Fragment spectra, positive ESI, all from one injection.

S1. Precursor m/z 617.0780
336.9501[0.081]
303.0135[0.126]
277.0351[0.266] [C13H9O7+]
153.0182[1.000] [C7H5O4+]
127.0395[0.076]
Annotation: The ion is C27H21O17+. Class: Tannins. (p = 0.99). RT 3.1 min.

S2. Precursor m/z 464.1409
315.0709[0.250] [C13H15O9+ (C5H11NO4 lost)]
297.0607[0.317] [C13H13O8+ (C5H13NO5 lost)]
171.0289[0.312] [C7H7O5+]
153.0182[1.000] [C7H5O4+]
145.0496[0.048] [C6H9O4+]
127.0392[0.056]
97.0289[0.063] [C5H5O2+]
Annotation: Ion C18H26NO13+, likely [M+NH4]+ of C18H22O13; structure open. (p = 0.90). RT 3.1 min.

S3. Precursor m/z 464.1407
315.0712[0.243] [C13H15O9+ (C5H11NO4 lost)]
297.0604[0.269] [C13H13O8+ (C5H13NO5 lost)]
171.0288[0.269] [C7H7O5+]
153.0182[1.000] [C7H5O4+]
127.0395[0.069]
97.0290[0.051] [C5H5O2+]
Annotation: The ion is C18H26NO13+. (p = 0.98). RT 3.2 min.

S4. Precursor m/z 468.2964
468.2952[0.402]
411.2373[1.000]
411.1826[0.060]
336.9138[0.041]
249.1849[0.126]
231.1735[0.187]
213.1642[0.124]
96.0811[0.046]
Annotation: Not annotated. RT 3.2 min.

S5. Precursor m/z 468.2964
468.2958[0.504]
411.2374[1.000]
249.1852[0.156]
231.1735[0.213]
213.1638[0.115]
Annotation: Not annotated. RT 3.2 min.

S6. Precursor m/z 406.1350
315.0703[0.215]
297.0604[0.312] [C13H13O8+ (C3H11NO3 lost)]
171.0287[0.282] [C7H7O5+]
153.0182[1.000] [C7H5O4+]
127.0391[0.062]
97.0290[0.047] [C5H5O2+]
Annotation: Ion C16H24NO11+, likely [M+NH4]+ of C16H20O11; structure open. Class: Benzene and substituted derivatives. (p = 0.99). RT 3.2 min.

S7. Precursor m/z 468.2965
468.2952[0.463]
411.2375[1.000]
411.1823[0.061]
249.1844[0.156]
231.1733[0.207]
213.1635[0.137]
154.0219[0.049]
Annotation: No confident match or formula. RT 3.2 min.

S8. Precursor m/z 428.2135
336.9280[0.064]
336.8882[0.049]
213.1124[0.079] [C11H17O4+]
195.1016[0.104] [C11H15O3+]
183.1016[0.046] [C10H15O3+]
163.0600[0.517] [C6H11O5+]
145.0496[1.000] [C6H9O4+]
127.0390[0.374]
111.0805[0.067] [C7H11O+]
97.0291[0.139] [C5H5O2+]
91.0394[0.073] [C3H7O3+]
85.0289[0.729] [C4H5O2+]
69.0706[0.100] [C5H9+]
Annotation: Ion C17H34NO11+, likely [M+NH4]+ of C17H30O11; structure open. Class: Fatty Acyls. (p = 0.99). RT 3.2 min.
Chance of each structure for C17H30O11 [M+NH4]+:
- CC(C)=CCOC1OC(COC2OC(CO)C(O)C(O)C2O)C(O)C(O)C1O, p=27%
- Lentztrehalose B, CC(C)=CCOC1C(CO)OC(OC2OC(CO)C(O)C(O)C2O)C(O)C1O, p=3%
- not listed, p=70%

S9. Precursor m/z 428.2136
393.1626[0.063]
202.9895[0.056]
197.2438[0.056]
163.0596[0.395] [C6H11O5+]
159.8344[0.064]
145.0496[1.000] [C6H9O4+]
127.0390[0.288]
97.0286[0.136] [C5H5O2+]
85.0289[0.747] [C4H5O2+]
69.0706[0.131] [C5H9+]
Annotation: Ion C17H34NO11+, likely [M+NH4]+ of C17H30O11; structure open. Class: Fatty Acyls. (p = 0.98). RT 3.3 min.
Chance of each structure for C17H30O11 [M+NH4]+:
- CC(C)=CCOC1OC(COC2OC(CO)C(O)C(O)C2O)C(O)C(O)C1O, p=27%
- Lentztrehalose B, CC(C)=CCOC1C(CO)OC(OC2OC(CO)C(O)C(O)C2O)C(O)C1O, p=3%
- not listed, p=70%

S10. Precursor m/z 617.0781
303.0136[0.173]
277.0342[0.518] [C13H9O7+]
153.0183[1.000] [C7H5O4+]
127.0389[0.062]
Annotation: The ion is C27H21O17+. Class: Tannins. (p = 0.99). RT 3.4 min.

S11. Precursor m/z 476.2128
279.1225[0.188] [C15H19O5+ (C6H15NO6 lost)]
261.1118[1.000] [C15H17O4+]
243.1014[0.044] [C15H15O3+]
233.1174[0.046] [C14H17O3+]
217.1223[0.485] [C14H17O2+]
215.1066[0.068] [C14H15O2+]
199.1118[0.398] [C14H15O+]
189.1271[0.059] [C13H17O+]
123.0808[0.169] [C8H11O+]
111.0442[0.063] [C6H7O2+]
95.0495[0.053] [C6H7O+]
85.0290[0.044] [C4H5O2+]
Annotation: Ion C21H34NO11+, likely [M+NH4]+ of C21H30O11; structure open. Class: Prenol lipids. (p = 0.99). RT 3.5 min.
Chance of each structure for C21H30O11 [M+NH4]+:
- CC(C=CC1(O)C2(C)CC(OC3OC(CO)C(O)C(O)C3O)CC1(C)C(=O)O2)=CC(=O)O, p=15%
- CC(C=CC1(O)C2(C)CC(OCC3OC(O)C(O)C(O)C3O)CC1(C)C(=O)O2)=CC(=O)O, p=10%
- CC1C(OC2OC(CO)C(O)C(O)C2O)CCC2(C)C(O)c3ccoc3C(O)(C(=O)O)C12, p=6%
- not listed, p=69%

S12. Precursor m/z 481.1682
481.1695[1.000] [precursor]
437.1772[0.140] [C20H30NaO9+ (CO2 lost)]
319.1146[0.579] [C15H20NaO6+ (C6H10O5 lost)]
319.0493[0.045]
275.1260[0.145] [C14H20NaO4+]
185.0429[0.052] [C6H10NaO5+]
Annotation: Ion C21H30NaO11+, likely [M+Na]+ of C21H30O11; structure open. (p = 0.98). RT 3.5 min.

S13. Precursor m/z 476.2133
476.2106[0.174] [precursor]
279.1227[0.176] [C15H19O5+ (C6H15NO6 lost)]
261.1120[1.000] [C15H17O4+]
243.1028[0.042] [C15H15O3+]
217.1222[0.491] [C14H17O2+]
215.1072[0.092] [C14H15O2+]
199.1117[0.406] [C14H15O+]
189.1276[0.063] [C13H17O+]
123.0807[0.176] [C8H11O+]
111.0445[0.059] [C6H7O2+]
Annotation: Ion C21H34NO11+, likely [M+NH4]+ of C21H30O11; structure open. Class: Prenol lipids. (p = 0.99). RT 3.5 min.
Chance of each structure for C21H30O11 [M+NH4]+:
- CC(C=CC1(O)C2(C)CC(OC3OC(CO)C(O)C(O)C3O)CC1(C)C(=O)O2)=CC(=O)O, p=15%
- CC(C=CC1(O)C2(C)CC(OCC3OC(O)C(O)C(O)C3O)CC1(C)C(=O)O2)=CC(=O)O, p=10%
- CC1C(OC2OC(CO)C(O)C(O)C2O)CCC2(C)C(O)c3ccoc3C(O)(C(=O)O)C12, p=6%
- not listed, p=69%

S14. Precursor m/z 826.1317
639.0812[0.219]
621.0705[0.128] [C18H23NO23+•]
603.0576[0.055]
477.0297[0.107] [C20H13O14+]
459.0193[0.060] [C20H11O13+]
419.0599[0.050]
365.0518[0.075] [C16H13O10+]
303.0140[0.116]
257.0294[0.073] [C10H9O8+]
239.0195[0.085] [C10H7O7+]
221.0079[1.000]
193.0130[0.142] [C9H5O5+]
109.0289[0.210] [C6H5O2+]
81.0341[0.111] [C5H5O+]
Annotation: Ion C33H32NO24+, likely [M+NH4]+ of C33H28O24; structure open. Class: Tannins. (p = 0.97). RT 3.5 min.
Chance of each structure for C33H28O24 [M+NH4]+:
- O=C(OC1OC(CO)C2OC(=O)C34CC(=O)C(O)(OC35C(=O)OC3C(O)COC35O)C3(O)Oc5c(O)c(O)cc(c5C34)C(=O)OC1C2O)c1cc(O)c(O)c(O)c1, p=12%
- not listed, p=88%

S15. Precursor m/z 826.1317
639.0829[0.300] [C26H23O19+ (C7H9NO5 lost)]
621.0727[0.193] [C26H21O18+]
603.0613[0.099] [C26H19O17+]
477.0301[0.135] [C20H13O14+]
459.0193[0.073] [C20H11O13+]
449.0354[0.054] [C19H13O13+]
419.0606[0.072] [C19H15O11+]
365.0501[0.077] [C16H13O10+]
303.0125[0.086]
257.0293[0.060] [C10H9O8+]
239.0187[0.078] [C10H7O7+]
221.0079[1.000]
193.0134[0.208] [C9H5O5+]
153.0184[0.043] [C7H5O4+]
127.0389[0.046]
109.0287[0.237] [C6H5O2+]
81.0340[0.132] [C5H5O+]
Annotation: Ion C33H32NO24+, likely [M+NH4]+ of C33H28O24; structure open. Class: Tannins. (p = 0.97). RT 3.6 min.
Chance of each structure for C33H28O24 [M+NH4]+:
- O=C(OC1OC(CO)C2OC(=O)C34CC(=O)C(O)(OC35C(=O)OC3C(O)COC35O)C3(O)Oc5c(O)c(O)cc(c5C34)C(=O)OC1C2O)c1cc(O)c(O)c(O)c1, p=12%
- not listed, p=88%

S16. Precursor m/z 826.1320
674.2513[0.066]
639.0822[1.000] [C26H23O19+ (C7H9NO5 lost)]
621.0707[0.465]
495.0387[0.146]
477.0296[0.638] [C20H13O14+]
463.2430[0.058]
449.0347[0.264] [C19H13O13+]
400.9319[0.064] [C5H5O21+]
303.0123[0.068]
273.0023[0.056]
239.0179[0.128]
221.0076[0.711]
211.2419[0.057]
195.0918[0.058]
193.0137[0.123] [C9H5O5+]
161.9806[0.048]
127.0392[0.131]
109.0287[0.761] [C6H5O2+]
81.0340[0.433] [C5H5O+]
69.0341[0.071] [C4H5O+]
66.9772[0.050]
Annotation: Ion C33H32NO24+, likely [M+NH4]+ of C33H28O24; structure open. Class: Tannins. (p = 0.93). RT 3.6 min.
Chance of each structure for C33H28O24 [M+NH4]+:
- O=C(OC1OC(CO)C2OC(=O)C34CC(=O)C(O)(OC35C(=O)OC3C(O)COC35O)C3(O)Oc5c(O)c(O)cc(c5C34)C(=O)OC1C2O)c1cc(O)c(O)c(O)c1, p=12%
- not listed, p=88%

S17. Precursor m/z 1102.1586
915.1089[1.000] [C39H31O26+ (C7H9NO5 lost)]
595.0921[0.123]
469.0611[0.138] [C19H17O14+]
451.0495[0.213]
433.0390[0.071]
303.0138[0.888]
277.0338[0.838] [C13H9O7+]
239.0193[0.176] [C10H7O7+]
221.0078[0.367]
213.0394[0.139] [C9H9O6+]
185.0446[0.086] [C8H9O5+]
177.0175[0.058]
167.0341[0.103] [C8H7O4+]
153.0183[0.135] [C7H5O4+]
149.0229[0.045] [C8H5O3+]
127.0392[0.097]
109.0287[0.158] [C6H5O2+]
81.0339[0.171] [C5H5O+]
Annotation: The ion is C46H40NO31+. Class: Tannins. (p = 0.95). RT 3.6 min.

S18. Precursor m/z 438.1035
397.1450[0.059]
365.8749[0.047]
268.0815[0.988] [C12H14NO6+ (C7H6O5 lost)]
250.0706[0.766] [C12H12NO5+ (C7H8O6 lost)]
241.1415[0.057]
240.1468[0.063]
213.1483[0.054]
127.0390[0.125]
124.0395[1.000] [C6H6NO2+]
109.0287[0.338] [C6H5O2+]
106.0290[0.491] [C6H4NO+]
99.0447[0.100] [C5H7O2+]
97.0287[0.062] [C5H5O2+]
92.0041[0.047]
85.0292[0.068] [C4H5O2+]
81.0339[0.144] [C5H5O+]
69.0342[0.104] [C4H5O+]
Annotation: Ion C19H20NO11+, likely [M+H]+ of C19H19NO11; structure open. (p = 0.98). RT 3.6 min.
Chance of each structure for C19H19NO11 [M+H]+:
- O=C(OCC1OC(OC(=O)c2cc(O)c(O)c(O)c2)C(O)C(O)C1O)c1cccnc1 (in silico), p=22%
- not listed, p=78%

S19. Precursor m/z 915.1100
915.1083[0.112] [precursor]
595.0928[0.060] [C25H23O17+]
469.0611[0.049] [C19H17O14+]
451.0533[0.194]
321.0241[0.053] [C14H9O9+]
303.0133[1.000]
277.0341[0.806] [C13H9O7+]
239.0183[0.206] [C10H7O7+]
221.0080[0.528]
213.0390[0.107] [C9H9O6+]
185.0448[0.120] [C8H9O5+]
167.0341[0.156] [C8H7O4+]
127.0393[0.065]
109.0287[0.229] [C6H5O2+]
81.0340[0.246] [C5H5O+]
69.0343[0.040] [C4H5O+]
Annotation: The ion is C39H31O26+. Class: Tannins. (p = 0.96). RT 3.6 min.

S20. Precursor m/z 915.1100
915.1084[0.131] [precursor]
595.0926[0.086] [C25H23O17+]
469.0588[0.069]
451.0493[0.209]
303.0132[1.000]
277.0342[0.825] [C13H9O7+]
275.0193[0.065] [C13H7O7+]
239.0184[0.265] [C10H7O7+]
221.0081[0.524]
217.2411[0.042]
213.0397[0.131] [C9H9O6+]
185.0448[0.110] [C8H9O5+]
167.0341[0.129] [C8H7O4+]
127.0390[0.044]
125.0230[0.061] [C6H5O3+]
109.0286[0.186] [C6H5O2+]
81.0340[0.243] [C5H5O+]
Annotation: The ion is C39H31O26+. Class: Tannins. (p = 0.96). RT 3.7 min.

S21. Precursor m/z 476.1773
279.0857[0.069] [C14H15O6+ (C6H15NO6 lost)]
261.1118[0.065] [C15H17O4+]
243.0651[0.051] [C14H11O4+]
207.0649[0.130] [C11H11O4+]
189.0548[0.109] [C11H9O3+]
165.0546[1.000] [C9H9O3+]
150.0761[0.298] [C5H12NO4+]
147.0440[0.757] [C9H7O2+]
145.0494[0.064] [C6H9O4+]
133.0496[0.796] [C5H9O4+]
115.0392[0.899] [C5H7O3+]
97.0288[0.373] [C5H5O2+]
87.0446[0.377] [C4H7O2+]
85.0290[0.162] [C4H5O2+]
69.0342[0.177] [C4H5O+]
Annotation: The ion is C20H30NO12+. (p = 1.00). RT 3.7 min.

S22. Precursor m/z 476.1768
279.1229[0.049] [C15H19O5+ (C5H11NO7 lost)]
279.0879[0.074] [C14H15O6+ (C6H15NO6 lost)]
261.1133[0.045] [C15H17O4+]
243.0664[0.079] [C14H11O4+]
237.1131[0.058] [C13H17O4+]
207.0652[0.108] [C11H11O4+]
189.0549[0.071] [C11H9O3+]
165.0546[1.000] [C9H9O3+]
150.0758[0.230] [C5H12NO4+]
147.0440[0.741] [C9H7O2+]
145.0500[0.068] [C6H9O4+]
133.0496[0.787] [C5H9O4+]
127.0394[0.056]
115.0392[0.753] [C5H7O3+]
97.0288[0.322] [C5H5O2+]
87.0446[0.308] [C4H7O2+]
85.0290[0.140] [C4H5O2+]
69.0342[0.186] [C4H5O+]
Annotation: The ion is C20H30NO12+. (p = 1.00). RT 3.7 min.

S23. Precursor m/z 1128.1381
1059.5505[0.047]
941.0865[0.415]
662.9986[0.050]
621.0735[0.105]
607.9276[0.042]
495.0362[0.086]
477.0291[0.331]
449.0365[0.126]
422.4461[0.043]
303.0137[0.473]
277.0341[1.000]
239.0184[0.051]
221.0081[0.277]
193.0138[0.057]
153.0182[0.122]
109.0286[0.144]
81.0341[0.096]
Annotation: Unassigned. RT 3.7 min.

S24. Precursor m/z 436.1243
436.1237[0.510] [precursor]
418.1118[0.256]
336.0238[0.042]
268.0814[1.000] [C12H14NO6+ (C8H8O4 lost)]
250.0708[0.799] [C12H12NO5+ (C8H10O5 lost)]
239.1268[0.077]
138.0552[0.048] [C7H8NO2+]
127.0392[0.195]
124.0395[0.989] [C6H6NO2+]
109.0288[0.181] [C6H5O2+]
106.0290[0.587] [C6H4NO+]
97.0290[0.062] [C5H5O2+]
85.0290[0.095] [C4H5O2+]
81.0341[0.105] [C5H5O+]
69.0344[0.049] [C4H5O+]
Annotation: The ion is C20H22NO10+. (p = 0.97). RT 3.8 min.

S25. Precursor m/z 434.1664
393.0792[0.182]
315.0711[0.042] [C13H15O9+ (C5H13NO2 lost)]
297.0605[0.046]
227.0913[0.333] [C11H15O5+]
209.0808[1.000] [C11H13O4+]
171.0291[0.050] [C7H7O5+]
153.0546[0.151] [C8H9O3+]
153.0182[0.120] [C7H5O4+]
107.0494[0.463] [C7H7O+]
85.0289[0.042] [C4H5O2+]
Annotation: Ion C18H28NO11+, likely [M+NH4]+ of C18H24O11; structure open. (p = 0.95). RT 3.8 min.

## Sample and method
Organism or sample type: Euphorbia tirucalli
Mass spectrometer: Orbitrap Fusion
Material: leaf
Setting: botanical garden, adult live plants
Project: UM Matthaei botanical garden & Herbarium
Keywords: Plant peptides
